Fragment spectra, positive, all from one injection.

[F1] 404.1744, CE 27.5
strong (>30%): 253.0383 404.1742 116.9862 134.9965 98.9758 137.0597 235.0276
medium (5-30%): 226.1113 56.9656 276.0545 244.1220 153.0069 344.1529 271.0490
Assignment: No annotation.

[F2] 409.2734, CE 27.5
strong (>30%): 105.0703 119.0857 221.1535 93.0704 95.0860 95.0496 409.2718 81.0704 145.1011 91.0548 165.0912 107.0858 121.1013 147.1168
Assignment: Ion formula C27H37O3+; adduct and structure open.
Peak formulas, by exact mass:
409.2718 C27H37O3+ (precursor)
221.1535 C14H21O2+ (loss of C13H16O)
165.0912 C10H13O2+
147.1168 C11H15+
145.1011 C11H13+
121.1013 C9H13+
119.0857 C9H11+
107.0858 C8H11+
105.0703 C8H9+
95.0860 C7H11+
95.0496 C6H7O+
93.0704 C7H9+
91.0548 C7H7+
81.0704 C6H9+

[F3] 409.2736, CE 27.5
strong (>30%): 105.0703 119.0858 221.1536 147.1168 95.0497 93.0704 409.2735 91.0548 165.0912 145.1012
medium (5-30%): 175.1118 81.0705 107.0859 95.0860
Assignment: Ion formula C27H37O3+; adduct and structure open.
Peak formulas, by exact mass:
409.2735 C27H37O3+ (precursor)
221.1536 C14H21O2+ (loss of C13H16O)
175.1118 C12H15O+
165.0912 C10H13O2+
147.1168 C11H15+
145.1012 C11H13+
119.0858 C9H11+
107.0859 C8H11+
105.0703 C8H9+
95.0860 C7H11+
95.0497 C6H7O+
93.0704 C7H9+
91.0548 C7H7+
81.0705 C6H9+

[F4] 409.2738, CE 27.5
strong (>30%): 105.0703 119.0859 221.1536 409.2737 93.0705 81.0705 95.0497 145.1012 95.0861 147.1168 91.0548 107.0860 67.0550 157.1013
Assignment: Ion formula C27H37O3+; adduct and structure open.
Peak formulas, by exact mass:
409.2737 C27H37O3+ (precursor)
221.1536 C14H21O2+ (loss of C13H16O)
157.1013 C12H13+
147.1168 C11H15+
145.1012 C11H13+
119.0859 C9H11+
107.0860 C8H11+
105.0703 C8H9+
95.0861 C7H11+
95.0497 C6H7O+
93.0705 C7H9+
91.0548 C7H7+
81.0705 C6H9+
67.0550 C5H7+

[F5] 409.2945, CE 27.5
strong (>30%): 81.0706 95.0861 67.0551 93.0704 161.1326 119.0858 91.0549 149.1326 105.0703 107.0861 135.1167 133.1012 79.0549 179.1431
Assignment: Ion formula C24H41O5+; adduct and structure open.
Peak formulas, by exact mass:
179.1431 C12H19O+
161.1326 C12H17+
149.1326 C11H17+
135.1167 C10H15+
133.1012 C10H13+
119.0858 C9H11+
107.0861 C8H11+
105.0703 C8H9+
95.0861 C7H11+
93.0704 C7H9+
91.0549 C7H7+
81.0706 C6H9+
79.0549 C6H7+
67.0551 C5H7+

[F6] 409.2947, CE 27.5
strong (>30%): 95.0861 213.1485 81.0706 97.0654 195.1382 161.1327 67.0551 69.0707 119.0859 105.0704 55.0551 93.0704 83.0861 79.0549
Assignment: Ion formula C24H41O5+; adduct and structure open.
Peak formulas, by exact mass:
213.1485 C12H21O3+ (loss of C12H20O2)
195.1382 C12H19O2+
161.1327 C12H17+
119.0859 C9H11+
105.0704 C8H9+
97.0654 C6H9O+
95.0861 C7H11+
93.0704 C7H9+
83.0861 C6H11+
81.0706 C6H9+
79.0549 C6H7+
69.0707 C5H9+
67.0551 C5H7+
55.0551 C4H7+

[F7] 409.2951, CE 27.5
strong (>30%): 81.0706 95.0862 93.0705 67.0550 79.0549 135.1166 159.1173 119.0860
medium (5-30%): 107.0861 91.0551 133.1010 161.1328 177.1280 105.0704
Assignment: Ion formula C24H41O5+; adduct and structure open.
Peak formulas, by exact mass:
177.1280 C12H17O+
161.1328 C12H17+
159.1173 C12H15+
135.1166 C10H15+
133.1010 C10H13+
119.0860 C9H11+
107.0861 C8H11+
105.0704 C8H9+
95.0862 C7H11+
93.0705 C7H9+
91.0551 C7H7+
81.0706 C6H9+
79.0549 C6H7+
67.0550 C5H7+

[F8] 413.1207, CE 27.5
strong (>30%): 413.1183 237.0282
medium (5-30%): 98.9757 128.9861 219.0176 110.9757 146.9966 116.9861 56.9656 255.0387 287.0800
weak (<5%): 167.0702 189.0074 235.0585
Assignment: Not annotated.

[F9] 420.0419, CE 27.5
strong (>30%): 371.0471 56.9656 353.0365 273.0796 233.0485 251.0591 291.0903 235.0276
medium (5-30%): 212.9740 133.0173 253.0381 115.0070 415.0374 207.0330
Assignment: Unassigned.

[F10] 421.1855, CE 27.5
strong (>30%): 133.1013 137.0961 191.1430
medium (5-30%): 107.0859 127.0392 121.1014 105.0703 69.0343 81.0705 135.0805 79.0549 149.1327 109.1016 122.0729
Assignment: Ion formula C22H29O8+; adduct and structure open.
Peak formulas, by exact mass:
191.1430 C13H19O+
149.1327 C11H17+
137.0961 C9H13O+
135.0805 C9H11O+
133.1013 C10H13+
127.0392 C6H7O3+
121.1014 C9H13+
109.1016 C8H13+
107.0859 C8H11+
105.0703 C8H9+
81.0705 C6H9+
79.0549 C6H7+
69.0343 C4H5O+

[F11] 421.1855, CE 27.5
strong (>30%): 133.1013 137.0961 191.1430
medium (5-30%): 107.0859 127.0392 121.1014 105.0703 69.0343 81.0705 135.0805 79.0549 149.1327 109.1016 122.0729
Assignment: Ion formula C22H29O8+; adduct and structure open.
Peak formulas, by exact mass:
191.1430 C13H19O+
149.1327 C11H17+
137.0961 C9H13O+
135.0805 C9H11O+
133.1013 C10H13+
127.0392 C6H7O3+
121.1014 C9H13+
109.1016 C8H13+
107.0859 C8H11+
105.0703 C8H9+
81.0705 C6H9+
79.0549 C6H7+
69.0343 C4H5O+

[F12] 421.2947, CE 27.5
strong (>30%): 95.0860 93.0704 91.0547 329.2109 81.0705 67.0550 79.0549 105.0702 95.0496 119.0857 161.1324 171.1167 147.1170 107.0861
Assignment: Ion formula C25H41O5+; adduct and structure open.
Peak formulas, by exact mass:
171.1167 C13H15+
161.1324 C12H17+
147.1170 C11H15+
119.0857 C9H11+
107.0861 C8H11+
105.0702 C8H9+
95.0860 C7H11+
95.0496 C6H7O+
93.0704 C7H9+
91.0547 C7H7+
81.0705 C6H9+
79.0549 C6H7+
67.0550 C5H7+

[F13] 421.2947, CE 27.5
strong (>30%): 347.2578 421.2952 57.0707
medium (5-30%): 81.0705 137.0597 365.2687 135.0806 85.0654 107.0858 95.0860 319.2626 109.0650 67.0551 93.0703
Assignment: Ion formula C25H41O5+; adduct and structure open.
Peak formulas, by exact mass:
421.2952 C25H41O5+ (precursor)
365.2687 C22H37O4+ (loss of C3H4O)
347.2578 C22H35O3+ (loss of C3H6O2)
137.0597 C8H9O2+
135.0806 C9H11O+
109.0650 C7H9O+
107.0858 C8H11+
95.0860 C7H11+
93.0703 C7H9+
85.0654 C5H9O+
81.0705 C6H9+
67.0551 C5H7+
57.0707 C4H9+

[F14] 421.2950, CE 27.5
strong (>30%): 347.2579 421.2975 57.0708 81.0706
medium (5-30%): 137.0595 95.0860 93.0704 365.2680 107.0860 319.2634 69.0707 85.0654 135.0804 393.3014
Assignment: Ion formula C25H41O5+; adduct and structure open.
Peak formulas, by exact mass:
421.2975 C25H41O5+ (precursor)
393.3014 C24H41O4+ (loss of CO)
347.2579 C22H35O3+ (loss of C3H6O2)
319.2634 C21H35O2+ (loss of C4H6O3)
137.0595 C8H9O2+
135.0804 C9H11O+
107.0860 C8H11+
95.0860 C7H11+
93.0704 C7H9+
85.0654 C5H9O+
81.0706 C6H9+
69.0707 C5H9+
57.0708 C4H9+

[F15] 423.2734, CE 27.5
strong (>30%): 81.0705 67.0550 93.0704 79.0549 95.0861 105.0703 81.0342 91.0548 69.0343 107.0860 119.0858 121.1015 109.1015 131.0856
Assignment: Ion formula C24H39O6+; adduct and structure open.
Peak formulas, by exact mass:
131.0856 C10H11+
121.1015 C9H13+
119.0858 C9H11+
109.1015 C8H13+
107.0860 C8H11+
105.0703 C8H9+
95.0861 C7H11+
93.0704 C7H9+
91.0548 C7H7+
81.0705 C6H9+
81.0342 C5H5O+
79.0549 C6H7+
69.0343 C4H5O+
67.0550 C5H7+

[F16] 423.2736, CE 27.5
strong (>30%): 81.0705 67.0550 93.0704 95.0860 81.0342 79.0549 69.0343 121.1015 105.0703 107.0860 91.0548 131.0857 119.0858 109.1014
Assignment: Ion formula C24H39O6+; adduct and structure open.
Peak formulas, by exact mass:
131.0857 C10H11+
121.1015 C9H13+
119.0858 C9H11+
109.1014 C8H13+
107.0860 C8H11+
105.0703 C8H9+
95.0860 C7H11+
93.0704 C7H9+
91.0548 C7H7+
81.0705 C6H9+
81.0342 C5H5O+
79.0549 C6H7+
69.0343 C4H5O+
67.0550 C5H7+

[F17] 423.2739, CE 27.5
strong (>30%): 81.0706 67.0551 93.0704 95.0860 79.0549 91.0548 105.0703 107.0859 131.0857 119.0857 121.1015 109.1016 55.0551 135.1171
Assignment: Ion formula C24H39O6+; adduct and structure open.
Peak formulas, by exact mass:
135.1171 C10H15+
131.0857 C10H11+
121.1015 C9H13+
119.0857 C9H11+
109.1016 C8H13+
107.0859 C8H11+
105.0703 C8H9+
95.0860 C7H11+
93.0704 C7H9+
91.0548 C7H7+
81.0706 C6H9+
79.0549 C6H7+
67.0551 C5H7+
55.0551 C4H7+

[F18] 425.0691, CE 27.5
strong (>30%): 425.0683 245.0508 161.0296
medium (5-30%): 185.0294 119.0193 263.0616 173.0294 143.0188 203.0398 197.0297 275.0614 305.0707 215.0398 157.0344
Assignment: Unknown.

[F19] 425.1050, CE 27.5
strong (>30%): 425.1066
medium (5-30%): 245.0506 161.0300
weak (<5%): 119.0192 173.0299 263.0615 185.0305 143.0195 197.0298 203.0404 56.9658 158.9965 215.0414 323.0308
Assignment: No annotation.

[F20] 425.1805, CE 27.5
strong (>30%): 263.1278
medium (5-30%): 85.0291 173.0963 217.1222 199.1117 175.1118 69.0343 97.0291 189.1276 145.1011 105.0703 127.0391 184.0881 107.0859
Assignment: Ion C21H29O9+, likely [M+H]+ of C21H28O9; structure open.
Peak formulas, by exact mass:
263.1278 C15H19O4+ (loss of C6H10O5)
217.1222 C14H17O2+
199.1117 C14H15O+
189.1276 C13H17O+
175.1118 C12H15O+
173.0963 C12H13O+
145.1011 C11H13+
127.0391 C6H7O3+
107.0859 C8H11+
105.0703 C8H9+
97.0291 C5H5O2+
85.0291 C4H5O2+
69.0343 C4H5O+

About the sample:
Organism listed for the study: Taraxacum mongolicum
Acquired on: Q Exactive
Dataset: Reference metabolome of Taraxacum mongolicum, several tissues, redundant spectra removed
